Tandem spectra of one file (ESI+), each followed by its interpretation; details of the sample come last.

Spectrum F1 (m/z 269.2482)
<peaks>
69.071/76.8 (C5H9+)
81.071/27.2 (C6H9+ (loss of C11H24O2))
83.086/50.8 (C6H11+ (loss of C11H22O2))
95.086/39.6 (C7H11+ (loss of C10H22O2))
97.102/36.7 (C7H13+ (loss of C10H20O2))
109.102/100.0 (C8H13+ (loss of C9H20O2))
111.117/30.7 (C8H15+ (loss of C9H18O2))
121.102/25.0 (C9H13+ (loss of C8H20O2))
123.117/63.3 (C9H15+ (loss of C8H18O2))
135.117/19.3 (C10H15+ (loss of C7H18O2))
137.133/33.7 (C10H17+ (loss of C7H16O2))
149.133/24.0
163.149/21.9
191.181/21.5 (C14H23+ (loss of C3H10O2))
</peaks>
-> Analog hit: FA 16:1 | [M+H]+ | delta +14.0157 | +CH2. Ion C17H33O2+, neutral C17H32O2. Probably one more CH2 (methylated form or homolog); the site is not known. The link is tentative. RT 1081 s.

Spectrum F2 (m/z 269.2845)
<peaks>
69.071/62.7 (C5H9+)
81.071/24.2 (C6H9+ (loss of C12H28O))
83.086/46.5 (C6H11+ (loss of C12H26O))
95.086/37.9 (C7H11+ (loss of C11H26O))
97.102/40.4 (C7H13+ (loss of C11H24O))
109.102/100.0 (C8H13+ (loss of C10H24O))
111.117/36.9 (C8H15+ (loss of C10H22O))
121.102/19.5
123.117/79.0 (C9H15+ (loss of C9H22O))
127.112/20.1 (C8H15O+ (loss of C10H22))
137.133/42.0 (C10H17+ (loss of C8H20O))
149.133/25.4
163.149/22.1
191.180/26.7
</peaks>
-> Likely formula C18H36O ([M+H]+, ion C18H37O+). RT 1081 s.

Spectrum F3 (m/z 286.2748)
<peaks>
69.071/59.5 (C5H9+)
81.071/25.5 (C6H9+)
83.086/25.4 (C6H11+)
95.086/46.7 (C7H11+ (loss of C10H25NO2))
97.102/15.8 (C7H13+ (loss of C10H23NO2))
107.086/15.6 (C8H11+ (loss of C9H25NO2))
109.102/100.0 (C8H13+ (loss of C9H23NO2))
111.117/48.5 (C8H15+ (loss of C9H21NO2))
123.117/77.1 (C9H15+ (loss of C8H21NO2))
127.113/31.0 (C8H15O+ (loss of C9H21NO))
137.133/55.0 (C10H17+ (loss of C7H19NO2))
163.148/32.3
191.180/35.3 (C14H23+ (loss of C3H13NO2))
269.248/24.4 (C17H33O2+ (loss of NH3))
</peaks>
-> Likely formula C17H32O2 ([M+NH4]+, ion C17H36NO2+). RT 1082 s.

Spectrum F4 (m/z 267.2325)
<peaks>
55.055/7.2 (C4H7+)
57.071/16.2 (C4H9+)
67.055/24.7 (C5H7+)
69.071/27.4 (C5H9+ (loss of C12H22O2))
81.071/52.7 (C6H9+ (loss of C11H22O2))
83.086/45.9 (C6H11+ (loss of C11H20O2))
95.086/100.0 (C7H11+ (loss of C10H20O2))
97.102/35.3 (C7H13+ (loss of C10H18O2))
98.985/18.4
109.102/80.0 (C8H13+ (loss of C9H18O2))
111.117/12.4 (C8H15+ (loss of C9H16O2))
123.117/64.8 (C9H15+ (loss of C8H16O2))
177.164/15.7 (C13H21+ (loss of C4H10O2))
231.210/11.4 (C17H27+ (loss of 2 H2O))
</peaks>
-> The ion is C17H31O2+. RT 1083 s.

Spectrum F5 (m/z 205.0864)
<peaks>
57.071/31.1 (C4H9+ (loss of C8H4O3))
87.045/10.0 (C4H7O2+ (loss of C8H6O))
121.102/3.5
149.024/100.0 (C8H5O3+ (loss of C4H8))
188.073/3.3
</peaks>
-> The ion is C12H13O3+. RT 1094 s.

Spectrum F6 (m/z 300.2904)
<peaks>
71.086/4.8 (C5H11+)
81.071/8.2 (C6H9+)
85.066/3.7
89.060/100.0
95.086/8.6 (C7H11+)
97.102/3.8
109.102/6.6 (C8H13+ (loss of C10H25NO2))
123.118/5.0 (C9H15+ (loss of C9H23NO2))
133.086/67.8
155.840/4.1
177.113/24.7
247.242/5.0
283.176/20.3
283.265/33.2 (C18H35O2+ (loss of NH3))
</peaks>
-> The ion is C18H38NO2+. RT 1097 s.

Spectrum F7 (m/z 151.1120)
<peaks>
57.071/100.0 (C4H9+ (loss of C6H6O))
60.015/3.0
81.071/3.2
93.070/5.2 (C7H9+ (loss of C3H6O))
95.086/6.2 (C7H11+ (loss of C3H4O))
105.070/18.0 (C8H9+ (loss of C2H6O))
107.086/18.8 (C8H11+ (loss of C2H4O))
109.066/4.9 (C7H9O+ (loss of C3H6))
109.102/5.5 (C8H13+ (loss of C2H2O))
133.101/4.1 (C10H13+ (loss of H2O))
151.112/4.3 (precursor)
</peaks>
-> The ion is C10H15O+. RT 1100 s.

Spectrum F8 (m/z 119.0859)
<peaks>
60.045/12.2
62.042/7.1
91.055/100.0 (C7H7+ (loss of C2H4))
119.086/47.4 (precursor)
</peaks>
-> The ion is C9H11+. RT 1102 s.

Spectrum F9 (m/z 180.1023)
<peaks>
56.894/2.7
89.060/4.0
138.091/11.0 (C8H12NO+ (loss of C2H2O))
152.108/24.6 (C9H14NO+ (loss of CO))
180.102/100.0 (precursor)
</peaks>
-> Likely formula C10H13NO2 ([M+H]+, ion C10H14NO2+). RT 1111 s.
Chance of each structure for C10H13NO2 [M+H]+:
  fusaric acid, CCCCc1ccc(C(=O)O)nc1, p=0.48
  2-propan-2-yl-6,7-dihydro-4H-1,3-benzoxazol-5-one, CC(C)c1nc2c(o1)CCC(=O)C2, p=0.04
  4-cyclohexyl-1,3-oxazole-5-carbaldehyde, O=Cc1ocnc1C1CCCCC1, p=0.04
  other, p=0.44

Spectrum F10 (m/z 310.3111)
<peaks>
51.013/5.8
55.055/11.0 (C4H7+)
57.071/31.0 (C4H9+)
69.071/91.4 (C5H9+)
71.086/36.8 (C5H11+)
83.086/90.9 (C6H11+)
85.102/24.0 (C6H13+)
97.102/100.0 (C7H13+)
111.118/36.4 (C8H15+ (loss of C12H25NO))
125.133/10.1 (C9H17+ (loss of C11H23NO))
163.181/5.7
222.938/5.8
249.158/6.6
269.288/7.5
</peaks>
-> The ion is C20H40NO+. RT 1125 s.

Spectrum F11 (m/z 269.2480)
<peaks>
55.055/22.6 (C4H7+)
57.071/53.5 (C4H9+)
69.071/100.0 (C5H9+)
71.086/44.2 (C5H11+ (loss of C12H22O2))
81.071/9.6 (C6H9+ (loss of C11H24O2))
83.086/83.3 (C6H11+ (loss of C11H22O2))
85.102/25.9 (C6H13+ (loss of C11H20O2))
95.086/21.9 (C7H11+ (loss of C10H22O2))
97.102/85.7 (C7H13+ (loss of C10H20O2))
98.985/18.4
109.102/22.8 (C8H13+ (loss of C9H20O2))
111.118/34.8 (C8H15+ (loss of C9H18O2))
121.102/8.1 (C9H13+ (loss of C8H20O2))
269.249/8.9 (precursor)
</peaks>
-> The ion is C17H33O2+. RT 1130 s.

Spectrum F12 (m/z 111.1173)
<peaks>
53.032/3.2
55.055/22.2 (C4H7+ (loss of C4H8))
67.055/5.6 (C5H7+ (loss of C3H8))
69.071/100.0 (C5H9+ (loss of C3H6))
83.050/6.2
83.086/5.4 (C6H11+ (loss of C2H4))
93.071/4.9
</peaks>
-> The ion is C8H15+. May be an in-source fragment. RT 1132 s.

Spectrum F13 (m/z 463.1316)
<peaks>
73.048/16.3
91.058/15.7 (C4H11S+)
149.045/14.5
167.055/7.0 (C6H12FO2S+)
223.064/75.5
223.752/3.6
225.044/50.7
227.023/7.7
281.053/6.7 (C16H7F2N2O+ (loss of C7H15FO2S))
285.010/19.3
299.063/100.0 (C16H9F2N2O2+ (loss of C7H13FOS))
355.069/6.0
372.334/3.9
428.182/3.4
</peaks>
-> The ion is C23H22F3N2O3S+. RT 1147 s.

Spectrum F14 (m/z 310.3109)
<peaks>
55.055/18.8 (C4H7+)
57.071/49.1 (C4H9+)
69.071/82.8 (C5H9+)
71.087/46.1 (C5H11+)
81.071/7.9 (C6H9+)
83.086/100.0 (C6H11+)
85.102/23.2 (C6H13+)
90.062/7.1
97.102/85.3 (C7H13+)
111.117/38.4 (C8H15+ (loss of C12H25NO))
156.955/7.8
251.221/7.8
308.714/7.3
</peaks>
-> The ion is C20H40NO+. RT 1157 s.

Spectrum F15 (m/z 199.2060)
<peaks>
69.071/87.7 (C5H9+ (loss of C8H18O))
83.086/6.9 (C6H11+ (loss of C7H16O))
97.102/6.2 (C7H13+ (loss of C6H14O))
111.117/100.0 (C8H15+ (loss of C5H12O))
123.081/11.4
</peaks>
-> Likely formula C13H26O ([M+H]+, ion C13H27O+). RT 1166 s.

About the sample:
Source: Mus musculus
Instrument: Q-Exactive
Study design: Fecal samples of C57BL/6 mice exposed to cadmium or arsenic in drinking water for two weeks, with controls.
Sample metadata: method: nanoLC Q-Exactive positive DDA; medium: drinking water; strain: C57BL/6; time: 2 weeks exposure; material: feces
Dataset: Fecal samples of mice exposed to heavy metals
